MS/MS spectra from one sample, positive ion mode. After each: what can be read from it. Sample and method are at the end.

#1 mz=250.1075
111.044 2 C6H7O2+
126.055 2 C6H8NO2+
130.050 5 C5H8NO3+
140.071 2 C7H10NO2+
204.102 4 C12H14NO2+
206.116 2
232.097 7 C13H14NO3+
232.116 2
233.094 2
250.107 100 C13H16NO4+ (precursor)
Interpretation: Ion formula C13H16NO4+; adduct and structure open. Observed at 59 s.

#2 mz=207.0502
101.023 20 C4H5O3+
111.008 18 C5H3O3+
119.034 18 C4H7O4+
129.018 45 C5H5O4+
139.003 100
143.034 80 C6H7O4+
153.018 6 C7H5O4+
157.013 56 C6H5O5+
171.029 34 C7H7O5+
189.066 3
Interpretation: C7H11O7+; most likely C7H10O7 as [M+H]+. No structure assigned. Observed at 61 s.
Ranked candidates for C7H10O7 [M+H]+: 2-hydroxy-2-(2-methoxy-2-oxoethyl)butanedioic acid, COC(=O)CC(O)(CC(=O)O)C(=O)O: 0.34 | 3-Hydroxy-3-(methoxycarbonyl)pentanedioic acid, COC(=O)C(O)(CC(=O)O)CC(=O)O: 0.07 | none of these: 0.59

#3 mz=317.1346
130.050 5 C5H8NO3+
147.077 6 C5H11N2O3+
229.082 19 C9H13N2O5+
245.113 29 C10H17N2O5+
258.121 6 C11H18N2O5+•
273.071 6 C10H13N2O7+
299.128 4
300.110 3
302.112 5 C12H18N2O7+•
317.135 100 C13H21N2O7+ (precursor)
Interpretation: C13H21N2O7+; most likely C13H20N2O7 as [M+H]+. No structure assigned. Observed at 61 s.
Ranked candidates for C13H20N2O7 [M+H]+: COC1=C(NCC(=O)O)CC(O)(CO)CC1=NC=C(O)CO (in silico): 0.06 | COC1=C(NCC(=O)O)CC(O)(CO)CC1=NC(C)C(=O)O (in silico): 0.05 | none of these: 0.89

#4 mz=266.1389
88.112 4 C5H14N+
116.107 3 C6H14NO+
127.039 2 C6H7O3+
194.118 3 C11H16NO2+
220.132 2
248.093 3
248.128 4 C14H18NO3+
249.088 2
249.125 3
266.139 100 C14H20NO4+ (precursor)
Interpretation: Ion formula C14H20NO4+; adduct and structure open. Observed at 62 s.

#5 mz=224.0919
101.023 8 C4H5O3+
101.060 24 C5H9O2+
129.018 28 C5H5O4+
139.003 49
143.034 100 C6H7O4+
147.029 8
157.013 32
161.045 15
171.029 73
189.040 11
Interpretation: Ion formula C11H14NO4+; adduct and structure open. Observed at 63 s.

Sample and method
Source given for the study: Ocean Environmental Samples
Acquired on: Q Exactive
This injection: method: Q Exactive
Project: 220420 EcoHABMBARI0421 EnvMetabOrbi
